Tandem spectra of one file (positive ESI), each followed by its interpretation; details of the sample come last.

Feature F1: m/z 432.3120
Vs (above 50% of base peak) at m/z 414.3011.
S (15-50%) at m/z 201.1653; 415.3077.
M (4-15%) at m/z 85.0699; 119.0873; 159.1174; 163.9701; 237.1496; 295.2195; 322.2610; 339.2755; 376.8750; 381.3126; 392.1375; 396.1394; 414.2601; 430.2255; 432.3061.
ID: The ion is C26H42NO4+. tR 281 s.
Peak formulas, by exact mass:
  119.0873 C9H11+
  159.1174 C12H15+
  201.1653 C15H21+
  237.1496 C14H21O3+
  414.3011 C26H40NO3+ (loss of H2O)
  415.3077 C26H41NO3+•

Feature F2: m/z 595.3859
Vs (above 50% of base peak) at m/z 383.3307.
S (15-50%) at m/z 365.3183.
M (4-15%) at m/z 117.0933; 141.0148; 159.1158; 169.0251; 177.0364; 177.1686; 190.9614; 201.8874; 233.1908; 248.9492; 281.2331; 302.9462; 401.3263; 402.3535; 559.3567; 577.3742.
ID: The ion is C33H55O9+. Likely class: Steroids and steroid derivatives. tR 290 s.
Peak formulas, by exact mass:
  233.1908 C16H25O+
  383.3307 C27H43O+
  577.3742 C33H53O8+ (loss of H2O)

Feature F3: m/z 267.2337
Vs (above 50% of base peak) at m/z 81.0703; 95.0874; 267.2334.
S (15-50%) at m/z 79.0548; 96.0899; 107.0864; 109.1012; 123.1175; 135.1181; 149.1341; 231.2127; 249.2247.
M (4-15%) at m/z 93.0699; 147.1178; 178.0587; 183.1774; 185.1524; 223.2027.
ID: The ion is C17H31O2+. tR 304 s.
Peak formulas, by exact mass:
  79.0548 C6H7+
  81.0703 C6H9+
  93.0699 C7H9+
  95.0874 C7H11+
  107.0864 C8H11+
  109.1012 C8H13+
  123.1175 C9H15+
  135.1181 C10H15+
  149.1341 C11H17+
  231.2127 C17H27+ (loss of 2 H2O)
  249.2247 C17H29O+ (loss of H2O)
  267.2334 C17H31O2+ (precursor)

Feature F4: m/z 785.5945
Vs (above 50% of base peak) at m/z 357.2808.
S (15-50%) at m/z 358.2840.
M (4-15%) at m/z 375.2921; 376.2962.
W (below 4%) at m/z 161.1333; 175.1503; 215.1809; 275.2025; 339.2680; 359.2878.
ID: The ion is C48H81O8+. Likely class: Steroids and steroid derivatives. tR 312 s.
Peak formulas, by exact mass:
  357.2808 C24H37O2+
  375.2921 C24H39O3+

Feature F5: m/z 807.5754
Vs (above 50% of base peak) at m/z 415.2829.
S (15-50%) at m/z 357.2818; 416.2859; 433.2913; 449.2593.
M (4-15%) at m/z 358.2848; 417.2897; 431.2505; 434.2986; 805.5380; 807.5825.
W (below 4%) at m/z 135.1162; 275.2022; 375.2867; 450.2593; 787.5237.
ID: The ion is C48H80NaO8+. Likely class: Steroids and steroid derivatives. tR 312 s.
Peak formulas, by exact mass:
  357.2818 C24H37O2+
  415.2829 C24H40NaO4+
  449.2593 C25H37O7+
  807.5825 C48H80NaO8+ (precursor)

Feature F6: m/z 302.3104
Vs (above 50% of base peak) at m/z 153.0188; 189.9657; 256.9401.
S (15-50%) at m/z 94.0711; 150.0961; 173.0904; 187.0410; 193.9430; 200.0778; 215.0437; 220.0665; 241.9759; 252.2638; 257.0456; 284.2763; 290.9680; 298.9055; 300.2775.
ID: Unassigned. tR 315 s.

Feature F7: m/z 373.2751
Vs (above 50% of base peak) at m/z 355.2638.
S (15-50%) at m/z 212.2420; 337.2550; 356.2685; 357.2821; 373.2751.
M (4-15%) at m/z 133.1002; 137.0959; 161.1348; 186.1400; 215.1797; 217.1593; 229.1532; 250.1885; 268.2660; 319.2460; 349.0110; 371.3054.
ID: The ion is C24H37O3+. Likely class: Steroids and steroid derivatives. tR 318 s.
Peak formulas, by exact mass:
  137.0959 C9H13O+
  161.1348 C12H17+
  215.1797 C16H23+
  217.1593 C15H21O+
  319.2460 C24H31+ (loss of 3 H2O)
  337.2550 C24H33O+ (loss of 2 H2O)
  355.2638 C24H35O2+ (loss of H2O)
  373.2751 C24H37O3+ (precursor)

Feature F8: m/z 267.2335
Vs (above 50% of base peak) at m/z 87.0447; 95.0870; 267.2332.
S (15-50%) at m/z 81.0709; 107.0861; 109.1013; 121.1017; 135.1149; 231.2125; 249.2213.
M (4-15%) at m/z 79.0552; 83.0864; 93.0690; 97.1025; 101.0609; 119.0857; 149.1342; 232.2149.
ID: The ion is C17H31O2+. tR 328 s.
Peak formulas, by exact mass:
  79.0552 C6H7+
  81.0709 C6H9+
  83.0864 C6H11+
  87.0447 C4H7O2+
  95.0870 C7H11+
  97.1025 C7H13+
  101.0609 C5H9O2+
  107.0861 C8H11+
  109.1013 C8H13+
  119.0857 C9H11+
  121.1017 C9H13+
  149.1342 C11H17+
  231.2125 C17H27+ (loss of 2 H2O)
  249.2213 C17H29O+ (loss of H2O)
  267.2332 C17H31O2+ (precursor)

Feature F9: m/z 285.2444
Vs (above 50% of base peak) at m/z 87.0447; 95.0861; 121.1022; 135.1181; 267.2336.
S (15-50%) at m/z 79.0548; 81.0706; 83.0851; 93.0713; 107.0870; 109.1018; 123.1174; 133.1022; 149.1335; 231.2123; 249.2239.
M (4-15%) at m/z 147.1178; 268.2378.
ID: The ion is C17H33O3+. tR 329 s.
Candidates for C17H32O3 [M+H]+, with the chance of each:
  heptadeca-6,16-diene-1,2,4-triol, C=CCCCCCCCCC=CCC(O)CC(O)CO (21%)
  not listed (79%)
Peak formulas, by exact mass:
  79.0548 C6H7+
  81.0706 C6H9+
  83.0851 C6H11+
  87.0447 C4H7O2+
  93.0713 C7H9+
  95.0861 C7H11+
  107.0870 C8H11+
  109.1018 C8H13+
  121.1022 C9H13+
  123.1174 C9H15+
  133.1022 C10H13+
  135.1181 C10H15+
  147.1178 C11H15+
  149.1335 C11H17+
  231.2123 C17H27+ (loss of 3 H2O)
  249.2239 C17H29O+ (loss of 2 H2O)
  267.2336 C17H31O2+ (loss of H2O)

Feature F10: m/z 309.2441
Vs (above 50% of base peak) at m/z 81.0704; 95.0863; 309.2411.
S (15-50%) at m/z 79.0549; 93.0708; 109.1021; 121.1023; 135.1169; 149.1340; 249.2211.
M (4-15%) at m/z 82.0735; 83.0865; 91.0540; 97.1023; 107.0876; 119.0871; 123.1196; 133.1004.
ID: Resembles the [M+H-H2O]+ spectrum of Avocadene 2-acetate (C=CCCCCCCCCCCCC(O)CC(CO)OC(C)=O, m/z 311.2581); the precursor differs by -H2. (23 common, 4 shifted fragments) That gives C19H33O3+. Treat the relationship as a lead only. tR 341 s.
Peak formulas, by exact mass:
  79.0549 C6H7+
  81.0704 C6H9+
  83.0865 C6H11+
  91.0540 C7H7+
  93.0708 C7H9+
  95.0863 C7H11+
  109.1021 C8H13+
  119.0871 C9H11+
  121.1023 C9H13+
  135.1169 C10H15+
  149.1340 C11H17+
  249.2211 C17H29O+ (loss of C2H4O2)

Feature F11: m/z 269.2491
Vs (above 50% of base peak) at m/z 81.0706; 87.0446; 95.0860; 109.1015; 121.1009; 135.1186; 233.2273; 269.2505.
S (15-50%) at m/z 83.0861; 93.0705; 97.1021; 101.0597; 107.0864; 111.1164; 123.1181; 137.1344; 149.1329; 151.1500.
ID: The ion is C17H33O2+. tR 342 s.
Peak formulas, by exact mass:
  81.0706 C6H9+
  83.0861 C6H11+
  87.0446 C4H7O2+
  93.0705 C7H9+
  95.0860 C7H11+
  97.1021 C7H13+
  101.0597 C5H9O2+
  107.0864 C8H11+
  109.1015 C8H13+
  111.1164 C8H15+
  121.1009 C9H13+
  123.1181 C9H15+
  135.1186 C10H15+
  137.1344 C10H17+
  151.1500 C11H19+
  233.2273 C17H29+ (loss of 2 H2O)
  269.2505 C17H33O2+ (precursor)

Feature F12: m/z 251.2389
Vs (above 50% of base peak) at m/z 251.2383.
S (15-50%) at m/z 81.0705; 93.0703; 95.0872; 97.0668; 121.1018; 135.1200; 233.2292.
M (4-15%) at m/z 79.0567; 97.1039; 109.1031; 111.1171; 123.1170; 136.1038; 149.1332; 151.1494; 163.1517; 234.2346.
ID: The ion is C17H31O+. tR 343 s.
Peak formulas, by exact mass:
  81.0705 C6H9+
  93.0703 C7H9+
  95.0872 C7H11+
  109.1031 C8H13+
  111.1171 C8H15+
  121.1018 C9H13+
  123.1170 C9H15+
  149.1332 C11H17+
  151.1494 C11H19+
  233.2292 C17H29+ (loss of H2O)
  251.2383 C17H31O+ (precursor)

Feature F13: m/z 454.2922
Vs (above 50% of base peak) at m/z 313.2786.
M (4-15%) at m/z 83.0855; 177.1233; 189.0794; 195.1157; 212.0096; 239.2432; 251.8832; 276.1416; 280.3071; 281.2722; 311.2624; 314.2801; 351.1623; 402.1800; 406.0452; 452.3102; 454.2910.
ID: lysophosphatidylethanolamine; LPE 16:0; C21H44NO7P; [M+H]+. The spectrum gives chain length, not branching or attachment site. tR 346 s.
Peak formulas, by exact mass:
  83.0855 C6H11+
  195.1157 C8H20O3P+
  311.2624 C19H35O3+
  454.2910 C21H45NO7P+ (precursor)

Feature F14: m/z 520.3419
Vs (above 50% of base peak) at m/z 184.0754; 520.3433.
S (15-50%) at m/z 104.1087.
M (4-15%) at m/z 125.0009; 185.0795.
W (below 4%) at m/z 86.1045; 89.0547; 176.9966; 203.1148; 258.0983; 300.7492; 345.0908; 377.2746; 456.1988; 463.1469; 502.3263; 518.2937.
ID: Lipid: LPC 18:2 (C26H50NO7P, [M+H]+). tR 349 s.
Peak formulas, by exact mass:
  104.1087 C5H14NO+
  125.0009 C2H6O4P+
  184.0754 C5H15NO4P+
  520.3433 C26H51NO7P+ (precursor)

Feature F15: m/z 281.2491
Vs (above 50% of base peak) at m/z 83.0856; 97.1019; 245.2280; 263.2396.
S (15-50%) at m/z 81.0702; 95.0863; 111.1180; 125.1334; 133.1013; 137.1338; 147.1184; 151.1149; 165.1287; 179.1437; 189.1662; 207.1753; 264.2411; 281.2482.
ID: Likely formula C18H32O2 ([M+H]+, ion C18H33O2+). Likely class: Fatty Acyls. tR 359 s.
Peak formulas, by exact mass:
  81.0702 C6H9+
  83.0856 C6H11+
  95.0863 C7H11+
  97.1019 C7H13+
  111.1180 C8H15+
  125.1334 C9H17+
  133.1013 C10H13+
  137.1338 C10H17+
  147.1184 C11H15+
  165.1287 C11H17O+
  179.1437 C12H19O+
  207.1753 C14H23O+ (loss of C4H10O)
  245.2280 C18H29+ (loss of 2 H2O)
  263.2396 C18H31O+ (loss of H2O)
  281.2482 C18H33O2+ (precursor)

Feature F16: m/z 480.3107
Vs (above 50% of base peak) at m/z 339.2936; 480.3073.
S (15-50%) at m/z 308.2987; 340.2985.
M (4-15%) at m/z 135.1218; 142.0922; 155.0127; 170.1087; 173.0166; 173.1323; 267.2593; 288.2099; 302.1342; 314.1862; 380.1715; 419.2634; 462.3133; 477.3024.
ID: Level 3: LPE 18:1 | C23H46NO7P | [M+H]+. tR 365 s.
Peak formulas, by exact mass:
  173.1323 C13H17+
  308.2987 C20H38NO+
  339.2936 C21H39O3+
  480.3073 C23H47NO7P+ (precursor)

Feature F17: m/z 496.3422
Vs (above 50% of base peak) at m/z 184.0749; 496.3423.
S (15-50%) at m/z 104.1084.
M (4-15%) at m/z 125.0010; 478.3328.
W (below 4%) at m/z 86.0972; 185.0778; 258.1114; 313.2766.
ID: [M+H]+ of LPC 16:0, C24H50NO7P (rule-based lipid annotation). tR 368 s.
Peak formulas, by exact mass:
  86.0972 C5H12N+
  104.1084 C5H14NO+
  125.0010 C2H6O4P+
  184.0749 C5H15NO4P+
  313.2766 C19H37O3+
  478.3328 C24H49NO6P+ (loss of H2O)
  496.3423 C24H51NO7P+ (precursor)

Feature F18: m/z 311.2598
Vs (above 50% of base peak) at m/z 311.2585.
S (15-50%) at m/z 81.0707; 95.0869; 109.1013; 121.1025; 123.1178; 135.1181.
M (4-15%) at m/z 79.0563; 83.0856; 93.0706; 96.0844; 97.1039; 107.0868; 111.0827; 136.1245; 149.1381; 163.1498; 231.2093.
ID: The ion is C19H35O3+. Likely class: Fatty Acyls. tR 369 s.
Peak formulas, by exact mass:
  81.0707 C6H9+
  83.0856 C6H11+
  93.0706 C7H9+
  95.0869 C7H11+
  107.0868 C8H11+
  109.1013 C8H13+
  121.1025 C9H13+
  123.1178 C9H15+
  135.1181 C10H15+
  163.1498 C12H19+
  311.2585 C19H35O3+ (precursor)

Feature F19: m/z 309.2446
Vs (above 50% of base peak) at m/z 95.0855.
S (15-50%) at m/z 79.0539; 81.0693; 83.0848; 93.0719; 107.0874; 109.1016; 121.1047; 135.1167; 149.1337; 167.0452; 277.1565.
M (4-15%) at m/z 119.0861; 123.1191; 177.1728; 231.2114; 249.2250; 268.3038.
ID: The ion is C19H33O3+. tR 373 s.
Candidates, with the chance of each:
  2-oxoheptadeca-4,6-dienyl acetate, CCCCCCCCCCC=CC=CCC(=O)COC(C)=O as [M+H]+ (6%)
  Avocadyne Acetate, C#CCCCCCCCCCCCC(O)CC(O)COC(C)=O as [M+H-H2O]+ (5%)
  not listed (89%)
Peak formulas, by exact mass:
  79.0539 C6H7+
  81.0693 C6H9+
  95.0855 C7H11+
  107.0874 C8H11+
  109.1016 C8H13+
  119.0861 C9H11+
  135.1167 C10H15+
  149.1337 C11H17+
  231.2114 C17H27+ (loss of C2H6O3)
  249.2250 C17H29O+ (loss of C2H4O2)

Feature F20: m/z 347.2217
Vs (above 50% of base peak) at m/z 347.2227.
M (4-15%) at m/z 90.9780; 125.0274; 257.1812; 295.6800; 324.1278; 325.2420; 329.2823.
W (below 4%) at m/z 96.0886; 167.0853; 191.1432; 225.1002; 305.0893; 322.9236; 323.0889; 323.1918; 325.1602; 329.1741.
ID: No confident match or formula. tR 374 s.

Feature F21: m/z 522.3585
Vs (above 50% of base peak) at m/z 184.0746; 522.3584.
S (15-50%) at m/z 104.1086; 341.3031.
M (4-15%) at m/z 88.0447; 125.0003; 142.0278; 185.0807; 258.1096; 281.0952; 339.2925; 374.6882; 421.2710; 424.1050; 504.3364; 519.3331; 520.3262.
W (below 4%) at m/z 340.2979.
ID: lysophosphatidylcholine; LPC 18:1; C26H52NO7P; [M+H]+. tR 376 s.
Peak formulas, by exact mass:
  104.1086 C5H14NO+
  125.0003 C2H6O4P+
  142.0278 C2H9NO4P+
  184.0746 C5H15NO4P+
  281.0952 C14H18O4P+
  339.2925 C21H39O3+
  421.2710 C21H42O6P+
  522.3584 C26H53NO7P+ (precursor)

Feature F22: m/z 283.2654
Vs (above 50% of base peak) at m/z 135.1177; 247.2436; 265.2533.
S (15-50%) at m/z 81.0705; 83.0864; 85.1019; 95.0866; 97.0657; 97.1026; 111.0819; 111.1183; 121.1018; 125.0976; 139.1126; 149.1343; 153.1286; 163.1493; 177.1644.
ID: The ion is C18H35O2+. tR 381 s.
Peak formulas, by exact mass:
  81.0705 C6H9+
  83.0864 C6H11+
  85.1019 C6H13+
  95.0866 C7H11+
  97.0657 C6H9O+
  97.1026 C7H13+
  111.0819 C7H11O+
  111.1183 C8H15+
  121.1018 C9H13+
  125.0976 C8H13O+
  135.1177 C10H15+
  139.1126 C9H15O+
  149.1343 C11H17+
  153.1286 C10H17O+
  247.2436 C18H31+ (loss of 2 H2O)
  265.2533 C18H33O+ (loss of H2O)

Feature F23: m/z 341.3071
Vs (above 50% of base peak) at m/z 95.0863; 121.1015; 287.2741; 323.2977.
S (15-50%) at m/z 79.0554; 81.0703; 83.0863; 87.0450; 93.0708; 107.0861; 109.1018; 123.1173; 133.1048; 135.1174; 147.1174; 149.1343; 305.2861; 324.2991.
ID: Likely formula C21H40O3 ([M+H]+, ion C21H41O3+). tR 392 s.
Candidates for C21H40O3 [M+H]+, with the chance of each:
  henicosa-12,15-diene-1,2,4-triol, CCCCCC=CCC=CCCCCCCCC(O)CC(O)CO (27%)
  henicosa-12,15-diene-1,2,3-triol, CCCCCC=CCC=CCCCCCCCCC(O)C(O)CO (5%)
  not listed (68%)
Peak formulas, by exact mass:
  79.0554 C6H7+
  81.0703 C6H9+
  83.0863 C6H11+
  87.0450 C4H7O2+
  93.0708 C7H9+
  95.0863 C7H11+
  107.0861 C8H11+
  109.1018 C8H13+
  121.1015 C9H13+
  123.1173 C9H15+
  135.1174 C10H15+
  147.1174 C11H15+
  149.1343 C11H17+
  287.2741 C21H35+ (loss of 3 H2O)
  305.2861 C21H37O+ (loss of 2 H2O)
  323.2977 C21H39O2+ (loss of H2O)

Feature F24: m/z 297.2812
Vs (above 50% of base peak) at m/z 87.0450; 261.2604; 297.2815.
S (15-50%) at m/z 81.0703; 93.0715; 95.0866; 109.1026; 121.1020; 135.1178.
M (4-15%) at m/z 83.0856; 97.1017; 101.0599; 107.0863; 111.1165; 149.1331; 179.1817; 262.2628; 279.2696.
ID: The ion is C19H37O2+. tR 395 s.
Peak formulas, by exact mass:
  81.0703 C6H9+
  83.0856 C6H11+
  87.0450 C4H7O2+
  93.0715 C7H9+
  95.0866 C7H11+
  97.1017 C7H13+
  101.0599 C5H9O2+
  107.0863 C8H11+
  109.1026 C8H13+
  111.1165 C8H15+
  121.1020 C9H13+
  135.1178 C10H15+
  149.1331 C11H17+
  179.1817 C13H23+
  261.2604 C19H33+ (loss of 2 H2O)
  279.2696 C19H35O+ (loss of H2O)
  297.2815 C19H37O2+ (precursor)

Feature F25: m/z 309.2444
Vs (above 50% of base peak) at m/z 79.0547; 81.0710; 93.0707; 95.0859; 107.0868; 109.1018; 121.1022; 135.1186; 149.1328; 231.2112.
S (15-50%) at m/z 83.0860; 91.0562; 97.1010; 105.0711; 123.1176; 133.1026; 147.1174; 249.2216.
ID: The ion is C19H33O3+. tR 398 s.
Peak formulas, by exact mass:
  79.0547 C6H7+
  81.0710 C6H9+
  83.0860 C6H11+
  93.0707 C7H9+
  95.0859 C7H11+
  97.1010 C7H13+
  105.0711 C8H9+
  107.0868 C8H11+
  109.1018 C8H13+
  121.1022 C9H13+
  123.1176 C9H15+
  133.1026 C10H13+
  135.1186 C10H15+
  147.1174 C11H15+
  149.1328 C11H17+
  231.2112 C17H27+ (loss of C2H6O3)
  249.2216 C17H29O+ (loss of C2H4O2)

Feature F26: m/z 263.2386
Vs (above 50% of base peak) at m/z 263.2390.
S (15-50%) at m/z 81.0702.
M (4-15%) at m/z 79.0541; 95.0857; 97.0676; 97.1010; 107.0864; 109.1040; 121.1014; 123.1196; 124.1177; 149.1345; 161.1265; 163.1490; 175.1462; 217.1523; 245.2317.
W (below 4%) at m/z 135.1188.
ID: The ion is C18H31O+. May be an in-source fragment. tR 401 s.
Peak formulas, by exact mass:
  79.0541 C6H7+
  81.0702 C6H9+
  95.0857 C7H11+
  97.1010 C7H13+
  107.0864 C8H11+
  121.1014 C9H13+
  135.1188 C10H15+
  149.1345 C11H17+
  163.1490 C12H19+
  263.2390 C18H31O+ (precursor)

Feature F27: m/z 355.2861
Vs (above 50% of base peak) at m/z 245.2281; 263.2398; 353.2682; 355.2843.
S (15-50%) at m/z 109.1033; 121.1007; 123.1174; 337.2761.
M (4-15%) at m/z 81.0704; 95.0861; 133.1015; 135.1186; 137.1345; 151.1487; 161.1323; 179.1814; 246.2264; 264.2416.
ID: Likely formula C21H38O4 ([M+H]+, ion C21H39O4+). tR 405 s.
Peak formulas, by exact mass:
  81.0704 C6H9+
  95.0861 C7H11+
  123.1174 C9H15+
  133.1015 C10H13+
  135.1186 C10H15+
  137.1345 C10H17+
  151.1487 C11H19+
  179.1814 C13H23+
  245.2281 C18H29+
  263.2398 C18H31O+ (loss of C3H8O3)
  337.2761 C21H37O3+ (loss of H2O)
  355.2843 C21H39O4+ (precursor)

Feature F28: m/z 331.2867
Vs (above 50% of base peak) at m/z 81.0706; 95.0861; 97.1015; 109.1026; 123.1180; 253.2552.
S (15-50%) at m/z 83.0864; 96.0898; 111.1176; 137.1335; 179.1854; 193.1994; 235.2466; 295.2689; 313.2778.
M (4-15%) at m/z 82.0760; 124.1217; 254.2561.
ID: The ion is C19H39O4+. tR 408 s.
Candidates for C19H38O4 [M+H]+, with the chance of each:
  2,4-dihydroxyheptadecyl acetate, CCCCCCCCCCCCCC(O)CC(O)COC(C)=O (20%)
  not listed (80%)
Peak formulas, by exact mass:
  81.0706 C6H9+
  83.0864 C6H11+
  95.0861 C7H11+
  97.1015 C7H13+
  109.1026 C8H13+
  111.1176 C8H15+
  123.1180 C9H15+
  137.1335 C10H17+
  253.2552 C17H33O+ (loss of C2H6O3)
  313.2778 C19H37O3+ (loss of H2O)

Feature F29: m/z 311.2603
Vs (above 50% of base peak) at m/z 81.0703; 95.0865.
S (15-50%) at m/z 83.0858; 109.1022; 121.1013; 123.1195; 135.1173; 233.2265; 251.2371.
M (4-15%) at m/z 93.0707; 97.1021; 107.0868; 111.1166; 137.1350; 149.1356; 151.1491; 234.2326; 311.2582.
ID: The ion is C19H35O3+. Likely class: Fatty Acyls. tR 411 s.
Peak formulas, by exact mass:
  81.0703 C6H9+
  83.0858 C6H11+
  93.0707 C7H9+
  95.0865 C7H11+
  97.1021 C7H13+
  107.0868 C8H11+
  109.1022 C8H13+
  111.1166 C8H15+
  121.1013 C9H13+
  135.1173 C10H15+
  151.1491 C11H19+
  233.2265 C17H29+ (loss of C2H6O3)
  251.2371 C17H31O+ (loss of C2H4O2)
  311.2582 C19H35O3+ (precursor)

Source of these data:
Organism: Homo sapiens
Mass spectrometer: impact
Clinical group: healthy
Material: feces
Time: day 6
Extract: ethanol-water (9:1)
Method: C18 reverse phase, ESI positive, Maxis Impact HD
Dataset: Malawi Legume Study
